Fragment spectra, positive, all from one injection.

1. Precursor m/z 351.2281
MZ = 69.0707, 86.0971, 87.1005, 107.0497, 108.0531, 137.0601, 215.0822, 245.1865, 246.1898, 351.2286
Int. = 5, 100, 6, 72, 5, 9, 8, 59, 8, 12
ion = C5H9+, C5H12N+, -, C7H7O+, -, C8H9O2+, -, C12H25N2O3+ loss of C7H6O, -, C19H31N2O4+ (precursor)
Call: Likely formula C19H30N2O4 ([M+H]+, ion C19H31N2O4+). Confidence 0.99. Eluted at 9.7 min.

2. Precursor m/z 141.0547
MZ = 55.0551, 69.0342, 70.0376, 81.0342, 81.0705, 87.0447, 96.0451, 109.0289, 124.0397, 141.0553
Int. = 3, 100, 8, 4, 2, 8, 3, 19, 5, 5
ion = -, C4H5O+ loss of C3H4O2, -, -, -, C4H7O2+ loss of C3H2O, -, C6H5O2+ loss of CH4O, -, C7H9O3+ (precursor)
Call: The ion is C7H9O3+. Possibly formed in the source. Confidence 0.98. Eluted at 9.7 min.

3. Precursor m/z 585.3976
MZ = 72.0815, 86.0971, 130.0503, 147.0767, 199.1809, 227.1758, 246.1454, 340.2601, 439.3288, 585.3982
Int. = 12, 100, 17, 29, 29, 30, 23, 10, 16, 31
ion = C4H10N+, C5H12N+, C5H8NO3+, C5H11N2O3+, C11H23N2O+, C12H23N2O2+, C10H20N3O4+, C18H34N3O3+, C23H43N4O4+ loss of C5H10N2O3, C28H53N6O7+ (precursor)
Call: Likely formula C28H52N6O7 ([M+H]+, ion C28H53N6O7+). Confidence 1.00. Eluted at 9.7 min.

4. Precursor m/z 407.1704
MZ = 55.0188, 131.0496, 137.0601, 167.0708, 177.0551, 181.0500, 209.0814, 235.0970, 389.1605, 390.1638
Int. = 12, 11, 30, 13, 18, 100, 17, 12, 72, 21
ion = C3H3O+, C9H7O+, C8H9O2+, C9H11O3+, C10H9O3+, C9H9O4+, C11H13O4+ loss of C10H14O4, C13H15O4+ loss of C8H12O4, C21H25O7+ loss of H2O, -
Call: Likely formula C21H26O8 ([M+H]+, ion C21H27O8+). Likely class: Dibenzylbutane lignans. Confidence 1.00. Eluted at 9.7 min.
Chance of each structure for C21H26O8 [M+H]+: COc1cc(CC(CO)C(CO)C(=O)c2cc(OC)c(O)c(OC)c2)ccc1O (in silico) 18%; not listed 82%

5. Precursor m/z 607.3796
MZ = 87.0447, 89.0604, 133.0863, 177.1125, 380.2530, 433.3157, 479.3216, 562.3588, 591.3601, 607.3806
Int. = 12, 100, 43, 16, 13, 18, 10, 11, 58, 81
ion = C4H7O2+, -, -, -, -, -, -, C27H49N5NaO6+ loss of CH3NO, -, C28H52N6NaO7+ (precursor)
Call: Likely formula C28H52N6O7 ([M+Na]+, ion C28H52N6NaO7+). Likely class: Carboxylic acids and derivatives. This ion alone may not settle the call. Confidence 0.93. Eluted at 9.7 min.

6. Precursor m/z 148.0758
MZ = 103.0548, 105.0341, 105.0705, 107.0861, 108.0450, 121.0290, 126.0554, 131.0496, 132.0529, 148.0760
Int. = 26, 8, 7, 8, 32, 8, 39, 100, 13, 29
ion = C8H7+ loss of CH3NO, C7H5O+ loss of C2H5N, C8H9+ loss of HNCO, -, C6H6NO+ loss of C3H4, -, -, C9H7O+ loss of NH3, -, C9H10NO+ (precursor)
Call: The ion is C9H10NO+. Confidence 0.97. Eluted at 9.7 min.
Chance of each structure for C9H11NO2 [M+H-H2O]+: 2-ethoxybenzamide, CCOc1ccccc1C(N)=O 21%; not listed 79%

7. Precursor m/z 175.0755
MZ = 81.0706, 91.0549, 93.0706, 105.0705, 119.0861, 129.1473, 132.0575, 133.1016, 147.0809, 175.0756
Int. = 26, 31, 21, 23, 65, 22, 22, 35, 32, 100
ion = -, C7H7+ loss of C4H4O2, C7H9+ loss of C4H2O2, C8H9+ loss of C3H2O2, C9H11+ loss of C2O2, -, C9H8O+•, -, C10H11O+ loss of CO, C11H11O2+ (precursor)
Call: The ion is C11H11O2+. Confidence 1.00. Eluted at 9.7 min.

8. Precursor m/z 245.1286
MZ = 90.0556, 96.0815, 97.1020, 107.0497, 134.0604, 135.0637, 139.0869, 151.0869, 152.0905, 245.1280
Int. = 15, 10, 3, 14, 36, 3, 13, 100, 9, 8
ion = C3H8NO2+ loss of C11H9N, C6H10N+ loss of C8H7NO2, -, C7H7O+ loss of C7H10N2O, C8H8NO+ loss of C6H9NO, -, C7H11N2O+ loss of C7H6O, C8H11N2O+ loss of C6H6O, -, C14H17N2O2+ (precursor)
Call: Likely formula C14H16N2O2 ([M+H]+, ion C14H17N2O2+). Confidence 0.98. Eluted at 9.7 min.

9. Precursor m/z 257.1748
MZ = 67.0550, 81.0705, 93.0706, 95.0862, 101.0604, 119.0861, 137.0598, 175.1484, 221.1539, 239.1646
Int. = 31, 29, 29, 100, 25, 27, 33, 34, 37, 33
ion = C5H7+ loss of C9H18O4, C6H9+ loss of C8H16O4, C7H9+ loss of C7H16O4, C7H11+ loss of C7H14O4, C5H9O2+ loss of C9H16O2, C9H11+ loss of C5H14O4, C8H9O2+ loss of C6H16O2, C13H19+ loss of CH6O4, C14H21O2+ loss of 2 H2O, C14H23O3+ loss of H2O
Call: The ion is C14H25O4+. Confidence 1.00. Eluted at 9.7 min.

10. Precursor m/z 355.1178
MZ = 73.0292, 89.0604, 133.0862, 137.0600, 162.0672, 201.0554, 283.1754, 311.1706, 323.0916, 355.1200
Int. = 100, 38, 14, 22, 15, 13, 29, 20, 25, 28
ion = C3H5O2+, C4H9O2+, -, C8H9O2+, -, C12H9O3+ loss of C8H10O3, -, -, -, C20H19O6+ (precursor)
Call: The ion is C20H19O6+. Confidence 0.99. Eluted at 9.7 min.
Chance of each structure: COc1cc(C2Oc3c(OC)cc(C=CC=O)cc3C2C=O)ccc1O as [M+H]+ 10%; COC(=O)C=Cc1ccc2c(c1)OC(CO)C(c1ccc(O)c(OC)c1)O2 as [M+H-H2O]+ 8%; not listed 82%

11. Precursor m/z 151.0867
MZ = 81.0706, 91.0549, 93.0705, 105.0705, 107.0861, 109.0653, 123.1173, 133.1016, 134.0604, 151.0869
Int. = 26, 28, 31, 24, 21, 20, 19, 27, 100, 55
ion = C6H9+ loss of C2H2N2O, C7H7+ loss of CH4N2O, C7H9+ loss of CH2N2O, -, -, C7H9O+ loss of CH2N2, -, -, C8H8NO+ loss of NH3, C8H11N2O+ (precursor)
Call: The ion is C8H11N2O+. Confidence 0.99. May be an in-source fragment of scan 8. Eluted at 9.7 min.

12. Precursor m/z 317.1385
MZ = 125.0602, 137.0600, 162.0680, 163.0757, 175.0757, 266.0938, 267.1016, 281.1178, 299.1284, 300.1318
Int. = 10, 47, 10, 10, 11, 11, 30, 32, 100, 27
ion = C7H9O2+ loss of C11H12O3, C8H9O2+ loss of C10H12O3, -, C10H11O2+ loss of C8H10O3, C11H11O2+ loss of C7H10O3, -, -, C18H17O3+ loss of 2 H2O, C18H19O4+ loss of H2O, -
Call: The ion is C18H21O5+. Confidence 1.00. Eluted at 9.8 min.

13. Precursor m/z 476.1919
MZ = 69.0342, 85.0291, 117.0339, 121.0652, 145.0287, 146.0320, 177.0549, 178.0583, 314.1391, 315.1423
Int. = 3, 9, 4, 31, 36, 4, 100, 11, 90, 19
ion = -, C4H5O2+, C8H5O+, C8H9O+, C9H5O2+, -, C10H9O3+, -, C18H20NO4+ loss of C6H10O5, -
Call: Likely formula C24H29NO9 ([M+H]+, ion C24H30NO9+). Confidence 0.98. Eluted at 9.8 min.
Chance of each structure for C24H29NO9 [M+H]+: COc1cc(C=CC(=O)NCCc2ccc(O)cc2)ccc1OC1OC(CO)C(O)C(O)C1O 47%; N-feruloyl tyramine-4-O-glucoside, COc1cc(C=CC(=O)NCCc2ccc(OC3OC(CO)C(O)C(O)C3O)cc2)ccc1O 30%; not listed 23%

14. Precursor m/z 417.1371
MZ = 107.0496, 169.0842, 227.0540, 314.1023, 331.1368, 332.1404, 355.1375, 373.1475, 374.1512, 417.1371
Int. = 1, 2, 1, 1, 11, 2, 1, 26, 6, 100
ion = -, C7H14NaO3+, -, -, C13H24NaO8+ loss of C3H2O3, -, C15H24NaO8+ loss of CH2O3, C15H26NaO9+ loss of CO2, -, C16H26NaO11+ (precursor)
Call: Likely formula C16H26O11 ([M+Na]+, ion C16H26NaO11+). Confidence 0.98. Eluted at 9.8 min.

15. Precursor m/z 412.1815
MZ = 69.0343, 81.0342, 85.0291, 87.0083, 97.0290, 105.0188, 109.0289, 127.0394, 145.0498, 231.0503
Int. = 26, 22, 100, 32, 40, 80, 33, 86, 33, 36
ion = C4H5O+, C5H5O+, C4H5O2+, C3H3O3+, C5H5O2+, C3H5O4+, C6H5O2+, C6H7O3+, C6H9O4+, -
Call: Likely formula C16H26O11 ([M+NH4]+, ion C16H30NO11+). Confidence 0.98. Eluted at 9.8 min.

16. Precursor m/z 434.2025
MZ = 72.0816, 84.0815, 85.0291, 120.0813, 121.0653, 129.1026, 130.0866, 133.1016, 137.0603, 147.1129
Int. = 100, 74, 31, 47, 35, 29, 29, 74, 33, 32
ion = -, -, C4H5O2+, -, C8H9O+, -, -, C10H13+, C8H9O2+, -
Call: The ion is C19H32NO10+. Confidence 0.99. Eluted at 9.8 min.

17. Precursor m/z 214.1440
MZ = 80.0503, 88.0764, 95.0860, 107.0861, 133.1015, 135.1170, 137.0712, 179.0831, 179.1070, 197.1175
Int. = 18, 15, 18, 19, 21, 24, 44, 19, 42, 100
ion = -, -, C7H11+ loss of C4H9NO3, C8H11+ loss of C3H9NO3, C10H13+ loss of CH7NO3, C10H15+ loss of CH5NO3, -, -, C11H15O2+ loss of H2O + NH3, C11H17O3+ loss of NH3
Call: Likely formula C11H16O3 ([M+NH4]+, ion C11H20NO3+). Confidence 1.00. Eluted at 9.8 min.
Chance of each structure for C11H16O3 [M+NH4]+: Loliolide, CC1(C)CC(O)CC2(C)OC(=O)C=C12 44%; not listed 56%

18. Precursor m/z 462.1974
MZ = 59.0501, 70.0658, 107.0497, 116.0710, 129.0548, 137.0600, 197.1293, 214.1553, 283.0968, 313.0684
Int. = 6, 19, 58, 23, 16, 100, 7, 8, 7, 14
ion = C3H7O+, -, C7H7O+, -, C6H9O3+, C8H9O2+, -, -, C17H15O4+ loss of C3H17NO7, -
Call: The ion is C20H32NO11+. Confidence 0.94. Eluted at 9.8 min.

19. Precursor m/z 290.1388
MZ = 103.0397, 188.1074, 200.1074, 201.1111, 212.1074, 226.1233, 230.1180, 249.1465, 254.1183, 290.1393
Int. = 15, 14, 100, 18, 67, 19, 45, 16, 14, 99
ion = C4H7O3+ loss of C12H13NO, C12H14NO+ loss of C4H6O3, C13H14NO+ loss of C3H6O3, -, C14H14NO+ loss of C2H6O3, C15H16NO+ loss of CH2O2 + H2O, C14H16NO2+ loss of C2H4O2, -, C16H16NO2+ loss of 2 H2O, C16H20NO4+ (precursor)
Call: The ion is C16H20NO4+. Confidence 0.98. Eluted at 9.8 min.

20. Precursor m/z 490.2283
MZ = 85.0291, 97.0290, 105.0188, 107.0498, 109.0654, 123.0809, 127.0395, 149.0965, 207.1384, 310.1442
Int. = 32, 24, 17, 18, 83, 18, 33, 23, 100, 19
ion = C4H5O2+, C5H5O2+, C3H5O4+, C7H7O+, C7H9O+, C8H11O+, C6H7O3+, C10H13O+, C13H19O2+, C19H20NO3+ loss of C3H16O8
Call: Likely formula C22H32O11 ([M+NH4]+, ion C22H36NO11+). Confidence 0.96. Eluted at 9.8 min.

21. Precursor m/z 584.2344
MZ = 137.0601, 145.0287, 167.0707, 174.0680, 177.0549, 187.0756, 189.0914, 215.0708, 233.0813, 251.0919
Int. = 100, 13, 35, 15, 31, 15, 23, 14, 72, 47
ion = C8H9O2+, C9H5O2+, C9H11O3+, C11H10O2+•, C10H9O3+, C12H11O2+, C12H13O2+, C13H11O3+, C13H13O4+, C13H15O5+
Call: The ion is C27H38NO13+. Confidence 1.00. Eluted at 9.9 min.

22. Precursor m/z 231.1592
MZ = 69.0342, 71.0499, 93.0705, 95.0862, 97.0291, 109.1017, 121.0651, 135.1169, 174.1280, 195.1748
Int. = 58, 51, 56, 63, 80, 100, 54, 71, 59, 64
ion = C4H5O+ loss of C8H18O3, C4H7O+ loss of C8H16O3, C7H9+ loss of C5H14O4, C7H11+ loss of C5H12O4, C5H5O2+ loss of C7H18O2, C8H13+ loss of C4H10O4, C8H9O+ loss of C4H14O3, C10H15+ loss of C2H8O4, -, -
Call: Likely formula C12H22O4 ([M+H]+, ion C12H23O4+). Confidence 0.92. Eluted at 9.9 min.

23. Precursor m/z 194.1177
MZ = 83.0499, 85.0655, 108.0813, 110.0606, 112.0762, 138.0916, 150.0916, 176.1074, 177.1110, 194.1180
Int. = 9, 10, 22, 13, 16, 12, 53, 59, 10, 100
ion = C5H7O+ loss of C6H9NO, C5H9O+ loss of C6H7NO, C7H10N+ loss of C4H6O2, C6H8NO+ loss of C5H8O, C6H10NO+ loss of C5H6O, C8H12NO+ loss of C3H4O, C9H12NO+ loss of C2H4O, C11H14NO+ loss of H2O, -, C11H16NO2+ (precursor)
Call: The ion is C11H16NO2+. Confidence 0.99. Eluted at 9.9 min.

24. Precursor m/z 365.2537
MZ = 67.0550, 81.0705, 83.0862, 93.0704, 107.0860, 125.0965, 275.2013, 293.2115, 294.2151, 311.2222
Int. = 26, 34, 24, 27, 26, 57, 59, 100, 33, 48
ion = C5H7+, C6H9+, C6H11+, C7H9+, C8H11+, C8H13O+, C18H27O2+ loss of H10O5, C18H29O3+ loss of H8O4, -, C18H31O4+ loss of 3 H2O
Call: Likely formula C18H36O7 ([M+H]+, ion C18H37O7+). Confidence 0.99. Eluted at 9.9 min.
Chance of each structure for C18H36O7 [M+H]+: 9,10,12,13,18-pentahydroxyoctadecanoic acid, O=C(O)CCCCCCCC(O)C(O)CC(O)C(O)CCCCCO 10%; not listed 90%

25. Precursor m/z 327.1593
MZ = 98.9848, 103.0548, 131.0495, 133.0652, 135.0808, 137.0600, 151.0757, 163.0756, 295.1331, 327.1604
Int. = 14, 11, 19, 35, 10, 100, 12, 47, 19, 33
ion = -, C8H7+, C9H7O+ loss of C11H16O3, C9H9O+ loss of C11H14O3, C9H11O+ loss of C11H12O3, C8H9O2+ loss of C12H14O2, C9H11O2+ loss of C11H12O2, C10H11O2+ loss of C10H12O2, C19H19O3+ loss of CH4O, C20H23O4+ (precursor)
Call: The ion is C20H23O4+. Confidence 1.00. Eluted at 9.9 min.

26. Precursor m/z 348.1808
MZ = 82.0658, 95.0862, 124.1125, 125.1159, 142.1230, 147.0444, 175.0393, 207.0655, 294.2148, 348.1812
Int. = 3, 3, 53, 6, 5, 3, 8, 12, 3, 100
ion = C5H8N+, C7H11+, C8H14N+, -, C8H16NO+, C9H7O2+, C10H7O3+ loss of C9H19NO2, C11H11O4+ loss of C8H15NO, -, C19H26NO5+ (precursor)
Call: Likely formula C19H25NO5 ([M+H]+, ion C19H26NO5+). Confidence 0.98. Eluted at 9.9 min.
Chance of each structure for C19H25NO5 [M+H]+: COc1cc(C=CC(=O)OCC2CCN3CCCC23)cc(OC)c1O (in silico) 16%; not listed 84%

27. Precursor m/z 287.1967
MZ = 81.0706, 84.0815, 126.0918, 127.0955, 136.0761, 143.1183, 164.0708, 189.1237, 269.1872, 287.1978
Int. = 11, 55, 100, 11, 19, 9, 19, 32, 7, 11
ion = C6H9+, C5H10N+, C7H12NO+ loss of C7H15NO3, -, C8H10NO+ loss of C6H17NO3, C7H15N2O+ loss of C7H12O3, -, C8H17N2O3+ loss of C6H10O, C14H25N2O3+ loss of H2O, C14H27N2O4+ (precursor)
Call: The ion is C14H27N2O4+. Confidence 1.00. Eluted at 9.9 min.

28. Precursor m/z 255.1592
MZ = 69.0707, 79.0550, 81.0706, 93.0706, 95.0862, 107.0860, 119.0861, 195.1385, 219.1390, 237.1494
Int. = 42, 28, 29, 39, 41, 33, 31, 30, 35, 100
ion = C5H9+ loss of C9H14O4, C6H7+ loss of C8H16O4, C6H9+ loss of C8H14O4, C7H9+ loss of C7H14O4, C7H11+ loss of C7H12O4, C8H11+ loss of C6H12O4, C9H11+ loss of C5H12O4, C12H19O2+ loss of C2H4O2, C14H19O2+ loss of 2 H2O, C14H21O3+ loss of H2O
Call: The ion is C14H23O4+. Confidence 1.00. Eluted at 9.9 min.

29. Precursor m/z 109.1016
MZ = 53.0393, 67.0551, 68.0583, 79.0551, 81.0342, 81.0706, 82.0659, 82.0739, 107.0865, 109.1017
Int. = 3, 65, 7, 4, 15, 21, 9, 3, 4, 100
ion = C4H5+ loss of C4H8, C5H7+ loss of C3H6, -, C6H7+ loss of C2H6, -, C6H9+ loss of C2H4, -, -, -, C8H13+ (precursor)
Call: The ion is C8H13+. Confidence 1.00. Eluted at 9.9 min.

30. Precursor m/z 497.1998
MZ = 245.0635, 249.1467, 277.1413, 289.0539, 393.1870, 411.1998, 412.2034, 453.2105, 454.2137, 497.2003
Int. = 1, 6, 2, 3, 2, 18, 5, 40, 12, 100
ion = -, C13H22NaO3+, C14H22NaO4+, C9H14NaO9+, -, C19H32NaO8+ loss of C3H2O3, -, C21H34NaO9+ loss of CO2, -, C22H34NaO11+ (precursor)
Call: Likely formula C22H34O11 ([M+Na]+, ion C22H34NaO11+). Confidence 0.97. Eluted at 9.9 min.

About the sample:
Species: Cyrtopodium glutiniferum
MS platform: Q Exactive Plus
Preparation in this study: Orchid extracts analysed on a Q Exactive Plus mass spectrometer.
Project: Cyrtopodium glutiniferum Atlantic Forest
